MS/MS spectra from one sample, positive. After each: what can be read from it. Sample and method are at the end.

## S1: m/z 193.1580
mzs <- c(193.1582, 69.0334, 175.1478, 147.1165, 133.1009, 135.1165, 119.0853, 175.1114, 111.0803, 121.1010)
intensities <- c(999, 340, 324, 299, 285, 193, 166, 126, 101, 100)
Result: The ion is C13H21O+. Confidence 1.00. Retention time: 1049 s.
Fragment ions: 193.1582: precursor | 175.1478: C13H19+ (H2O lost) | 147.1165: C11H15+ (C2H6O lost) | 135.1165: C10H15+ (C3H6O lost) | 133.1009: C10H13+ (C3H8O lost) | 121.1010: C9H13+ (C4H8O lost) | 119.0853: C9H11+ (C4H10O lost) | 111.0803: C7H11O+ (C6H10 lost) | 69.0334: C4H5O+ (C9H16 lost)

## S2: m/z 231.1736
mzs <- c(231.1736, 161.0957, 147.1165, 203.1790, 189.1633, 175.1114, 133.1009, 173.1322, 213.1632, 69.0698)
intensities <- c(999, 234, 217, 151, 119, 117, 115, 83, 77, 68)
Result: The ion is C16H23O+. Confidence 1.00. Retention time: 1050 s.
Fragment ions: 231.1736: precursor | 213.1632: C16H21+ (H2O lost) | 203.1790: C15H23+ (CO lost) | 189.1633: C14H21+ (C2H2O lost) | 175.1114: C12H15O+ (C4H8 lost) | 173.1322: C13H17+ (C3H6O lost) | 161.0957: C11H13O+ (C5H10 lost) | 147.1165: C11H15+ (C5H8O lost) | 133.1009: C10H13+ (C6H10O lost) | 69.0698: C5H9+ (C11H14O lost)

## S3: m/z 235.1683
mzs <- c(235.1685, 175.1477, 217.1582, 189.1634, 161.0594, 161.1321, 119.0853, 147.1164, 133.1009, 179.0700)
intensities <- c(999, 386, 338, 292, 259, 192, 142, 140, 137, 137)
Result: Precursor ion composition C15H23O2+; no structure assigned. Retention time: 1050 s.
Fragment ions: 235.1685: precursor | 217.1582: C15H21O+ (H2O lost) | 189.1634: C14H21+ (CH2O2 lost) | 175.1477: C13H19+ (C2H4O2 lost) | 161.1321: C12H17+ (C3H6O2 lost) | 147.1164: C11H15+ (C4H8O2 lost) | 133.1009: C10H13+ (C5H10O2 lost) | 119.0853: C9H11+ (C6H12O2 lost)

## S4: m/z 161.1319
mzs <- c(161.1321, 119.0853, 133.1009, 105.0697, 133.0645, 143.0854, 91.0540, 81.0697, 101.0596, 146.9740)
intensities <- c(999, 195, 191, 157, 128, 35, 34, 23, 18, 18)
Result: The ion is C12H17+. Confidence 1.00. Retention time: 1051 s.
Fragment ions: 161.1321: precursor | 133.1009: C10H13+ (C2H4 lost) | 119.0853: C9H11+ (C3H6 lost) | 105.0697: C8H9+ (C4H8 lost) | 91.0540: C7H7+ (C5H10 lost) | 81.0697: C6H9+ (C6H8 lost)
Candidates for C12H18O [M+H-H2O]+, with the chance of each: 1-ethenyl-2-methyl-5-prop-1-en-2-ylcyclohex-2-en-1-ol, C=CC1(O)CC(C(=C)C)CC=C1C (6%) | 3-(6,6-dimethyl-2-bicyclo[3.1.1]hept-2-enyl)prop-2-en-1-ol, CC1(C)C2CC=C(C=CCO)C1C2 (4%) | something else (90%)

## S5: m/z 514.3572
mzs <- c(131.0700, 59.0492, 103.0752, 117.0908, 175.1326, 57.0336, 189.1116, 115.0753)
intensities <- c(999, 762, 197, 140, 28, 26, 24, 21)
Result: Likely formula C24H48O10 ([M+NH4]+, ion C24H52NO10+). Confidence 0.98. Retention time: 1053 s.
Fragment ions: 131.0700: C6H11O3+ | 117.0908: C6H13O2+ | 103.0752: C5H11O2+ | 59.0492: C3H7O+
Candidates for C24H48O10 [M+NH4]+, with the chance of each: CC(O)COC(C)COC(C)COC(C)COC(C)COC(C)COC(C)COC(C)C(=O)O (in silico) (16%) | CC(O)COC(C)COC(C)COC(C)C(=O)OC(C)COC(C)COC(C)COC(C)CO (8%) | CC(O)COC(C)COC(C)COC(C)COC(C)COC(C)COC(C)COCCC(=O)O (4%) | something else (72%)

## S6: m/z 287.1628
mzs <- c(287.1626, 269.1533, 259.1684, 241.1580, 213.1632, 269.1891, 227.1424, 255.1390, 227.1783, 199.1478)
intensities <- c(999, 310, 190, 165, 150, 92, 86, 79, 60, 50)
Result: The ion is C18H23O3+. Confidence 1.00. Retention time: 1055 s.
Fragment ions: 287.1626: precursor | 269.1533: C18H21O2+ (H2O lost) | 259.1684: C17H23O2+ (CO lost) | 255.1390: C17H19O2+ (CH4O lost) | 241.1580: C17H21O+ (CH2O2 lost) | 227.1424: C16H19O+ (C2H4O2 lost) | 213.1632: C16H21+ (C2H2O3 lost) | 199.1478: C15H19+ (C3H4O3 lost)

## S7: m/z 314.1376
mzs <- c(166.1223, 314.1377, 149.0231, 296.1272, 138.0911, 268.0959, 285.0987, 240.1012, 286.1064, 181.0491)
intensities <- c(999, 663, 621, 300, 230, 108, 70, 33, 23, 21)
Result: Putatively 2-[4-(Diethylamino)-2-hydroxybenzoyl]benzoic acid (C18H19NO4, [M+H]+): CCN(CC)c1ccc(C(=O)c2ccccc2C(=O)O)c(O)c1. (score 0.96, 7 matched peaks). Retention time: 1055 s.
Fragment ions: 314.1377: precursor | 296.1272: C18H18NO3+ (H2O lost) | 268.0959: C16H14NO3+ (C2H6O lost) | 240.1012: C15H14NO2+ (C3H6O2 lost) | 166.1223: C10H16NO+ (*c1ccc(N(CC)CC)cc1O) | 149.0231: C8H5O3+ (*C(=O)c1ccccc1C(=O)O) | 138.0911: C8H12NO+ (C10H8O3 lost)

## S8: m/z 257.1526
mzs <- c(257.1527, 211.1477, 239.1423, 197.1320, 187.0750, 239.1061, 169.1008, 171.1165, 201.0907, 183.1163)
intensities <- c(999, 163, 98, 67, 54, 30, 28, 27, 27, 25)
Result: The ion is C17H21O2+. Confidence 0.99. Retention time: 1058 s.
Fragment ions: 257.1527: precursor | 239.1423: C17H19O+ (H2O lost) | 211.1477: C16H19+ (CH2O2 lost) | 201.0907: C13H13O2+ (C4H8 lost) | 197.1320: C15H17+ (C2H4O2 lost) | 187.0750: C12H11O2+ (C5H10 lost) | 183.1163: C14H15+ (C3H6O2 lost) | 171.1165: C13H15+ (C4H6O2 lost) | 169.1008: C13H13+ (C4H8O2 lost)

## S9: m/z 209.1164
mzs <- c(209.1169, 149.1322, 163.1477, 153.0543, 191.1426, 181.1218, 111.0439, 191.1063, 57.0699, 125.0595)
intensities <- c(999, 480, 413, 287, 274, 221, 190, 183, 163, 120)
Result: The ion is C12H17O3+. Confidence 1.00. Retention time: 1060 s.
Fragment ions: 209.1169: precursor | 191.1063: C12H15O2+ (H2O lost) | 181.1218: C11H17O2+ (CO lost) | 153.0543: C8H9O3+ (C4H8 lost) | 125.0595: C7H9O2+ (C5H8O lost) | 111.0439: C6H7O2+ (C6H10O lost) | 57.0699: C4H9+ (C8H8O3 lost)

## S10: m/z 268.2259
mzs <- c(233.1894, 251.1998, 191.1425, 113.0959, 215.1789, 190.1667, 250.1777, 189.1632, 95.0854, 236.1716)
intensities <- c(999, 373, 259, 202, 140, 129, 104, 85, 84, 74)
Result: The ion is C16H30NO2+. Confidence 0.99. Retention time: 1064 s.
Fragment ions: 251.1998: C16H27O2+ (NH3 lost) | 233.1894: C16H25O+ (H2O + NH3 lost) | 215.1789: C16H23+ (2 H2O + NH3 lost) | 191.1425: C13H19O+ (C3H11NO lost) | 189.1632: C14H21+ (C2H9NO2 lost) | 113.0959: C7H13O+ (C9H17NO lost) | 95.0854: C7H11+ (C9H19NO2 lost)

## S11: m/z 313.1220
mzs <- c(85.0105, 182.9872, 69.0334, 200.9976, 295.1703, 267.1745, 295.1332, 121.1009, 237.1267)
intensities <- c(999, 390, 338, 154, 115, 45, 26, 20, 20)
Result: Unassigned. Retention time: 1066 s.

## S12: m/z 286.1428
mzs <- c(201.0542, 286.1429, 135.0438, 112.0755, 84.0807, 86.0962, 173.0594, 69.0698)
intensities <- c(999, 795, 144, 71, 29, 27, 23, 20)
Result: [M+H]+, C17H19NO3, C1CCN(C(=O)C=CC=Cc2ccc3c(c2)OCO3)CC1, Piperine [level 2]. (Alkaloids and derivatives). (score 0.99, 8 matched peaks). Retention time: 1067 s.
Fragment ions: 286.1429: precursor | 201.0542: C12H9O3+ (*C(=O)C=CC=Cc1ccc2c(c1)OCO2) | 173.0594: C11H9O2+ (*C=CC=Cc1ccc2c(c1)OCO2) | 135.0438: C8H7O2+ (C9H13NO lost) | 112.0755: C6H10NO+ (*C(=O)N1CCCCC1) | 86.0962: C5H12N+ (*N1CCCCC1) | 84.0807: C5H10N+ tetrahydropyridinium (piperidine type) | 69.0698: C5H9+

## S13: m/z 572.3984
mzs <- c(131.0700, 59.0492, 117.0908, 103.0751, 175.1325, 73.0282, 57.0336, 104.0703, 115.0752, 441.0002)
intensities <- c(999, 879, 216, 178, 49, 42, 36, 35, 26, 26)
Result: Likely formula C27H54O11 ([M+NH4]+, ion C27H58NO11+). Confidence 0.98. Retention time: 1071 s.
Fragment ions: 175.1325: C9H19O3+ | 131.0700: C6H11O3+ | 117.0908: C6H13O2+ | 103.0751: C5H11O2+ | 73.0282: C3H5O2+ | 59.0492: C3H7O+
Candidates for C27H54O11 [M+NH4]+, with the chance of each: CC(O)COC(C)COC(C)COC(C)COC(C)COC(C)COC(C)COC(C)COC(C)C(=O)O (in silico) (10%) | CC(O)COC(C)COC(C)COC(C)C(=O)OC(C)COC(C)COC(C)COC(C)COC(C)CO (8%) | CC(O)COC(C)COC(C)COC(C)COC(C)COC(C)COC(C)COC(C)COCCC(=O)O (7%) | something else (75%)

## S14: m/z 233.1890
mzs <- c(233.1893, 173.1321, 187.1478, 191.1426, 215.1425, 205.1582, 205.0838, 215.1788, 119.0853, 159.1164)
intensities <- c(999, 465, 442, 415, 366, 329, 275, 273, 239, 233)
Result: The ion is C16H25O+. Confidence 1.00. Retention time: 1072 s.
Fragment ions: 233.1893: precursor | 215.1788: C16H23+ (H2O lost) | 205.1582: C14H21O+ (C2H4 lost) | 191.1426: C13H19O+ (C3H6 lost) | 187.1478: C14H19+ (C2H6O lost) | 173.1321: C13H17+ (C3H8O lost) | 159.1164: C12H15+ (C4H10O lost) | 119.0853: C9H11+ (C7H14O lost)

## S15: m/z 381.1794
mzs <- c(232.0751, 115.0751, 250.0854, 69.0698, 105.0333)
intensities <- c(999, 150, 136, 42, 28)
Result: Likely formula C22H21NO4 ([M+NH4]+, ion C22H25N2O4+). Class: Benzene and substituted derivatives. Confidence 0.99. Retention time: 1072 s.
Fragment ions: 250.0854: C16H12NO2+ (C6H13NO2 lost) | 232.0751: C16H10NO+ (C6H15NO3 lost) | 115.0751: C6H11O2+ | 69.0698: C5H9+
Candidates for C22H21NO4 [M+NH4]+, with the chance of each: CCC(COC(=O)C(C#N)=C(c1ccccc1)c1ccccc1)CC(=O)O (35%) | N#CC(C(=O)OCCCCCC(=O)O)=C(c1ccccc1)c1ccccc1 (in silico) (13%) | something else (52%)

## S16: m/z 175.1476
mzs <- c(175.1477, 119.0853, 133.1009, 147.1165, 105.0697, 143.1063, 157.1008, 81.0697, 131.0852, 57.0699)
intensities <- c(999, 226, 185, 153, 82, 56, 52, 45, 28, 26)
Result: The ion is C13H19+. Confidence 1.00. Retention time: 1076 s.
Fragment ions: 175.1477: precursor | 147.1165: C11H15+ (C2H4 lost) | 133.1009: C10H13+ (C3H6 lost) | 131.0852: C10H11+ (C3H8 lost) | 119.0853: C9H11+ (C4H8 lost) | 105.0697: C8H9+ (C5H10 lost) | 81.0697: C6H9+ (C7H10 lost) | 57.0699: C4H9+ (C9H10 lost)
Candidates for C13H20O [M+H-H2O]+, with the chance of each: 2,5,5-trimethyl-1,3,6,7-tetrahydronaphthalen-2-ol, CC1(O)CC=C2C(=CCCC2(C)C)C1 (12%) | CC1=CC2=CC(O)CC(C)(C)C2CC1 (in silico) (3%) | something else (85%)

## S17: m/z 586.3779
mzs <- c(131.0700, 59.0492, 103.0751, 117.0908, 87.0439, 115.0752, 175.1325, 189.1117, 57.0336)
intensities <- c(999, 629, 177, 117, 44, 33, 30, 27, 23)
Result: Likely formula C27H52O12 ([M+NH4]+, ion C27H56NO12+). Confidence 0.96. Retention time: 1077 s.
Fragment ions: 131.0700: C6H11O3+ | 117.0908: C6H13O2+ | 103.0751: C5H11O2+ | 87.0439: C4H7O2+ | 59.0492: C3H7O+

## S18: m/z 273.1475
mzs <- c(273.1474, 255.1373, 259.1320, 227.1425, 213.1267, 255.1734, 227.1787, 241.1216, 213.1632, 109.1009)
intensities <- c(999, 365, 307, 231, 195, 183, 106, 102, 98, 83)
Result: The ion is C17H21O3+. Confidence 0.98. Retention time: 1078 s.
Fragment ions: 273.1474: precursor | 259.1320: C16H19O3+ (CH2 lost) | 255.1373: C17H19O2+ (H2O lost) | 241.1216: C16H17O2+ (CH4O lost) | 227.1425: C16H19O+ (CH2O2 lost) | 213.1267: C15H17O+ (C2H4O2 lost) | 109.1009: C8H13+ (C9H8O3 lost)

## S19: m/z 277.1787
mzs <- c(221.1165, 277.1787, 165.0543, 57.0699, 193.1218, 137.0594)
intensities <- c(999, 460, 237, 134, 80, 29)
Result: The ion is C17H25O3+. Confidence 1.00. Retention time: 1082 s.
Fragment ions: 277.1787: precursor | 221.1165: C13H17O3+ (C4H8 lost) | 193.1218: C12H17O2+ (C5H8O lost) | 165.0543: C9H9O3+ (C8H16 lost) | 57.0699: C4H9+

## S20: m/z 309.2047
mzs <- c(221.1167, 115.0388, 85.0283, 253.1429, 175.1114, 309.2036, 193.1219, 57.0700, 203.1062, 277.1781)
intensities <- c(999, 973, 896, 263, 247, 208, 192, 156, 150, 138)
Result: The ion is C18H29O4+. Confidence 0.99. Retention time: 1082 s.
Fragment ions: 309.2036: precursor | 277.1781: C17H25O3+ (CH4O lost) | 253.1429: C14H21O4+ (C4H8 lost) | 221.1167: C13H17O3+ (C5H12O lost) | 193.1219: C12H17O2+ (C6H12O2 lost) | 175.1114: C12H15O+ (C6H14O3 lost) | 115.0388: C5H7O3+ (C13H22O lost) | 85.0283: C4H5O2+ | 57.0700: C4H9+

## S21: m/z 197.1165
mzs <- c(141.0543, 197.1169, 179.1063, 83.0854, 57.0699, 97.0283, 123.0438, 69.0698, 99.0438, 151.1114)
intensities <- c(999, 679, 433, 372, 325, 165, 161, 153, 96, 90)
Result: The ion is C11H17O3+. Confidence 1.00. Retention time: 1083 s.
Fragment ions: 197.1169: precursor | 179.1063: C11H15O2+ (H2O lost) | 151.1114: C10H15O+ (CH2O2 lost) | 141.0543: C7H9O3+ (C4H8 lost) | 123.0438: C7H7O2+ (C4H10O lost) | 99.0438: C5H7O2+ (C6H10O lost) | 97.0283: C5H5O2+ (C6H12O lost) | 83.0854: C6H11+ (C5H6O3 lost) | 69.0698: C5H9+ (C6H8O3 lost) | 57.0699: C4H9+ (C7H8O3 lost)

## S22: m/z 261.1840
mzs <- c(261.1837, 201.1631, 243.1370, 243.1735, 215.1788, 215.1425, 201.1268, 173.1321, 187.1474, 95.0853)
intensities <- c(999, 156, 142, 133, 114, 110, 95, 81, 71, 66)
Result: The ion is C17H25O2+. Confidence 0.99. Retention time: 1085 s.
Fragment ions: 261.1837: precursor | 243.1735: C17H23O+ (H2O lost) | 215.1788: C16H23+ (CH2O2 lost) | 215.1425: C15H19O+ (C2H6O lost) | 201.1631: C15H21+ (C2H4O2 lost) | 201.1268: C14H17O+ (C3H8O lost) | 187.1474: C14H19+ (C3H6O2 lost) | 173.1321: C13H17+ (C4H8O2 lost) | 95.0853: C7H11+ (C10H14O2 lost)

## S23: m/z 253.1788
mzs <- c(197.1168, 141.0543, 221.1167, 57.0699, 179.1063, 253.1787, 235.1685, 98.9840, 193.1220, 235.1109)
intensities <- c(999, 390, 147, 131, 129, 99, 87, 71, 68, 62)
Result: Likely formula C15H24O3 ([M+H]+, ion C15H25O3+). Confidence 0.94. Retention time: 1085 s.
Fragment ions: 253.1787: precursor | 235.1685: C15H23O2+ (H2O lost) | 197.1168: C11H17O3+ (C4H8 lost) | 193.1220: C12H17O2+ (C3H8O lost) | 179.1063: C11H15O2+ (C4H10O lost) | 141.0543: C7H9O3+ (C8H16 lost) | 57.0699: C4H9+ (C11H16O3 lost)

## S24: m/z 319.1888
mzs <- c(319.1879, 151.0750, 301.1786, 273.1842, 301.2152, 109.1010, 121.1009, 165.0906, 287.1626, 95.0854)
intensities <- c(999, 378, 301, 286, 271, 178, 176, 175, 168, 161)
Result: The ion is C19H27O4+. Confidence 0.93. Retention time: 1086 s.
Fragment ions: 319.1879: precursor | 301.1786: C19H25O3+ (H2O lost) | 287.1626: C18H23O3+ (CH4O lost) | 273.1842: C18H25O2+ (CH2O2 lost) | 165.0906: C10H13O2+ (C9H14O2 lost) | 151.0750: C9H11O2+ (C10H16O2 lost) | 121.1009: C9H13+ (C10H14O4 lost) | 109.1010: C8H13+ | 95.0854: C7H11+

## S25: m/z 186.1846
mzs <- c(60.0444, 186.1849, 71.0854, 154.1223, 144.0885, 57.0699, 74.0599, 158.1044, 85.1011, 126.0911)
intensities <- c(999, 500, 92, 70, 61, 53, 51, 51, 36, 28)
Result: Likely formula C11H23NO ([M+H]+, ion C11H24NO+). Confidence 0.97. Retention time: 1087 s.
Fragment ions: 186.1849: precursor | 74.0599: C3H8NO+ (C8H16 lost) | 71.0854: C5H11+ (C6H13NO lost) | 60.0444: C2H6NO+ (C9H18 lost) | 57.0699: C4H9+ (C7H15NO lost)

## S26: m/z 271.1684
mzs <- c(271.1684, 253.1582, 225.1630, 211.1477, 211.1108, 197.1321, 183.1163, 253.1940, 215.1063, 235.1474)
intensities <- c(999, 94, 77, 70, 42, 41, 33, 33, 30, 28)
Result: The ion is C18H23O2+. Confidence 0.99. Retention time: 1092 s.
Fragment ions: 271.1684: precursor | 253.1582: C18H21O+ (H2O lost) | 235.1474: C18H19+ (2 H2O lost) | 225.1630: C17H21+ (CH2O2 lost) | 215.1063: C14H15O2+ (C4H8 lost) | 211.1477: C16H19+ (C2H4O2 lost) | 211.1108: C15H15O+ (C3H8O lost) | 197.1321: C15H17+ (C3H6O2 lost) | 183.1163: C14H15+ (C4H8O2 lost)

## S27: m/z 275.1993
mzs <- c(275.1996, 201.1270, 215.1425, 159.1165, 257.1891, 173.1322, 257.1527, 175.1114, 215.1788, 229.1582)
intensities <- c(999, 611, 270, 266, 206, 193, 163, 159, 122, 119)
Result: The ion is C18H27O2+. Confidence 1.00. Retention time: 1093 s.
Fragment ions: 275.1996: precursor | 257.1891: C18H25O+ (H2O lost) | 229.1582: C16H21O+ (C2H6O lost) | 215.1788: C16H23+ (C2H4O2 lost) | 215.1425: C15H19O+ (C3H8O lost) | 201.1270: C14H17O+ (C4H10O lost) | 175.1114: C12H15O+ (C6H12O lost) | 173.1322: C13H17+ (C5H10O2 lost) | 159.1165: C12H15+ (C6H12O2 lost)

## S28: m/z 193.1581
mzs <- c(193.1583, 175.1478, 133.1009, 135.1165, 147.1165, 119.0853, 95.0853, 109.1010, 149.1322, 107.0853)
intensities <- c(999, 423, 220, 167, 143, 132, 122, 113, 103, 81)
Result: The ion is C13H21O+. Confidence 1.00. Retention time: 1101 s.
Fragment ions: 193.1583: precursor | 175.1478: C13H19+ (H2O lost) | 149.1322: C11H17+ (C2H4O lost) | 147.1165: C11H15+ (C2H6O lost) | 135.1165: C10H15+ (C3H6O lost) | 133.1009: C10H13+ (C3H8O lost) | 119.0853: C9H11+ (C4H10O lost) | 109.1010: C8H13+ (C5H8O lost) | 107.0853: C8H11+ (C5H10O lost) | 95.0853: C7H11+ (C6H10O lost)

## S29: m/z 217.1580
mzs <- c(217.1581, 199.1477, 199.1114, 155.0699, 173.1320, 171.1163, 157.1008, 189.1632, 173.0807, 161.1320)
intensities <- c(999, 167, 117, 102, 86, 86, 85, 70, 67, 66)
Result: The ion is C15H21O+. Confidence 1.00. Retention time: 1102 s.
Fragment ions: 217.1581: precursor | 199.1477: C15H19+ (H2O lost) | 189.1632: C14H21+ (CO lost) | 173.1320: C13H17+ (C2H4O lost) | 171.1163: C13H15+ (C2H6O lost) | 161.1320: C12H17+ (C3H4O lost) | 157.1008: C12H13+ (C3H8O lost)

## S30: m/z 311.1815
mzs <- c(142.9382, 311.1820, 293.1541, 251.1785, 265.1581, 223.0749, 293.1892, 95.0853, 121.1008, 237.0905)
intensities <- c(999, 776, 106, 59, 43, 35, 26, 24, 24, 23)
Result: Not annotated. Retention time: 1103 s.

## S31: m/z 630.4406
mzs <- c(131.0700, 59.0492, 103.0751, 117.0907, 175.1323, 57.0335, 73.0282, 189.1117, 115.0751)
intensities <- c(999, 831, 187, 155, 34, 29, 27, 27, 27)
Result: Likely formula C30H60O12 ([M+NH4]+, ion C30H64NO12+). Confidence 0.96. Retention time: 1105 s.
Fragment ions: 131.0700: C6H11O3+ | 117.0907: C6H13O2+ | 103.0751: C5H11O2+ | 59.0492: C3H7O+
Candidates for C30H60O12 [M+NH4]+, with the chance of each: CC(O)COC(C)COC(C)COC(C)COC(C)COC(C)COC(C)COC(C)COC(C)COC(C)C(=O)O (in silico) (11%) | CC(O)COC(C)COC(C)COC(C)COC(C)COC(C)COC(C)COC(C)COC(C)COCCC(=O)O (4%) | something else (85%)

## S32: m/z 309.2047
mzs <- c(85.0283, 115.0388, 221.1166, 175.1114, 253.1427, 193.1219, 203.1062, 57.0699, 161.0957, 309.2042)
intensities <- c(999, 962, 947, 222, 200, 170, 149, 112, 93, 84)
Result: The ion is C18H29O4+. Confidence 0.97. Retention time: 1105 s.
Fragment ions: 309.2042: precursor | 253.1427: C14H21O4+ (C4H8 lost) | 221.1166: C13H17O3+ (C5H12O lost) | 193.1219: C12H17O2+ (C6H12O2 lost) | 175.1114: C12H15O+ (C6H14O3 lost) | 161.0957: C11H13O+ (C7H16O3 lost) | 115.0388: C5H7O3+ (C13H22O lost) | 85.0283: C4H5O2+ | 57.0699: C4H9+

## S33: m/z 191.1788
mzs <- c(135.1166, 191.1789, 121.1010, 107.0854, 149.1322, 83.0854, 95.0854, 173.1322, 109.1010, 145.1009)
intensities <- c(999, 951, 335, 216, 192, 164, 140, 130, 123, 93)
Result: The ion is C14H23+. Confidence 1.00. Retention time: 1106 s.
Fragment ions: 191.1789: precursor | 149.1322: C11H17+ (C3H6 lost) | 135.1166: C10H15+ (C4H8 lost) | 121.1010: C9H13+ (C5H10 lost) | 109.1010: C8H13+ (C6H10 lost) | 107.0854: C8H11+ (C6H12 lost) | 95.0854: C7H11+ (C7H12 lost) | 83.0854: C6H11+ (C8H12 lost)
Candidates for C14H24O [M+H-H2O]+, with the chance of each: CC(C)=CC1(O)C2(C)CCC(C2)C1(C)C (4%) | 2-methyl-4-(2,6,6-trimethylcyclohexen-1-yl)but-3-en-2-ol, CC1=C(C=CC(C)(C)O)C(C)(C)CCC1 (4%) | 1,2,3,3,5,6-hexamethylbicyclo[2.2.2]oct-5-en-2-ol, CC1=C(C)C2(C)CCC1C(C)(C)C2(C)O (3%) | something else (89%)

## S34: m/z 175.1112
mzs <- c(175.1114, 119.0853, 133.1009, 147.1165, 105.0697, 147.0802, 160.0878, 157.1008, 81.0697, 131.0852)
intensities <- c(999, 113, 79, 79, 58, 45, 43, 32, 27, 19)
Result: The ion is C12H15O+. Confidence 1.00. May be an in-source fragment of S32. Retention time: 1108 s.
Fragment ions: 175.1114: precursor | 160.0878: C11H12O+• | 157.1008: C12H13+ (H2O lost) | 147.1165: C11H15+ (CO lost) | 147.0802: C10H11O+ (C2H4 lost) | 133.1009: C10H13+ (C2H2O lost) | 131.0852: C10H11+ (C2H4O lost) | 119.0853: C9H11+ (C3H4O lost) | 105.0697: C8H9+ (C4H6O lost) | 81.0697: C6H9+ (C6H6O lost)

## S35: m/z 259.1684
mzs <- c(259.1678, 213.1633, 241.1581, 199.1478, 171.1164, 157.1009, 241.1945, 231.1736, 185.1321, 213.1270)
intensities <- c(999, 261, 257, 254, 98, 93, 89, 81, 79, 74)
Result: The ion is C17H23O2+. Confidence 0.99. Retention time: 1114 s.
Fragment ions: 259.1678: precursor | 241.1581: C17H21O+ (H2O lost) | 231.1736: C16H23O+ (CO lost) | 213.1633: C16H21+ (CH2O2 lost) | 213.1270: C15H17O+ (C2H6O lost) | 199.1478: C15H19+ (C2H4O2 lost) | 185.1321: C14H17+ (C3H6O2 lost) | 171.1164: C13H15+ (C4H8O2 lost) | 157.1009: C12H13+ (C5H10O2 lost)

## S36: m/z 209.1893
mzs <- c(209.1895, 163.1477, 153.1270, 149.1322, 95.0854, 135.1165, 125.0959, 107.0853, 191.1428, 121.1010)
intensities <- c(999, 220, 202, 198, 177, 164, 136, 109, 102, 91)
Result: The ion is C14H25O+. Confidence 1.00. Retention time: 1118 s.
Fragment ions: 209.1895: precursor | 163.1477: C12H19+ (C2H6O lost) | 153.1270: C10H17O+ (C4H8 lost) | 149.1322: C11H17+ (C3H8O lost) | 135.1165: C10H15+ (C4H10O lost) | 125.0959: C8H13O+ (C6H12 lost) | 121.1010: C9H13+ (C5H12O lost) | 107.0853: C8H11+ (C6H14O lost) | 95.0854: C7H11+ (C7H14O lost)

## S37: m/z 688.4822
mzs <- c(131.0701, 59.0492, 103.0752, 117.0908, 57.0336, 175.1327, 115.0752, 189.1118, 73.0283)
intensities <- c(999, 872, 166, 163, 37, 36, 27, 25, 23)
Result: Likely formula C33H66O13 ([M+NH4]+, ion C33H70NO13+). Class: Organooxygen compounds. Confidence 0.96. Retention time: 1119 s.
Fragment ions: 131.0701: C6H11O3+ | 117.0908: C6H13O2+ | 103.0752: C5H11O2+ | 59.0492: C3H7O+
Candidates for C33H66O13 [M+NH4]+, with the chance of each: CC(O)COC(C)COC(C)COC(C)COC(C)COC(C)COC(C)COC(C)COC(C)COC(C)COC(C)C(=O)O (in silico) (10%) | CC(O)COC(C)COC(C)COC(C)COC(C)COC(C)COC(C)COC(C)COC(C)COC(C)COCCC(=O)O (8%) | something else (82%)

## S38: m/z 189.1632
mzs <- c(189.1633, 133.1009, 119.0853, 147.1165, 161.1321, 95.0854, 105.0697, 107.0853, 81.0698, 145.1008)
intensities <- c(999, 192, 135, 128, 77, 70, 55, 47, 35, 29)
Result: The ion is C14H21+. Confidence 1.00. Retention time: 1120 s.
Fragment ions: 189.1633: precursor | 161.1321: C12H17+ (C2H4 lost) | 147.1165: C11H15+ (C3H6 lost) | 145.1008: C11H13+ (C3H8 lost) | 133.1009: C10H13+ (C4H8 lost) | 119.0853: C9H11+ (C5H10 lost) | 107.0853: C8H11+ (C6H10 lost) | 105.0697: C8H9+ (C6H12 lost) | 95.0854: C7H11+ (C7H10 lost) | 81.0698: C6H9+ (C8H12 lost)

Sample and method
Mass spectrometer: Q Exactive HF
Run details: extract: solid-phase extraction (HLB disk), acetonitrile/water 10:90; method: LC-HRMS Q Exactive HF, positive mode; setting: river, Luxembourg monitoring; material: river surface water
Project: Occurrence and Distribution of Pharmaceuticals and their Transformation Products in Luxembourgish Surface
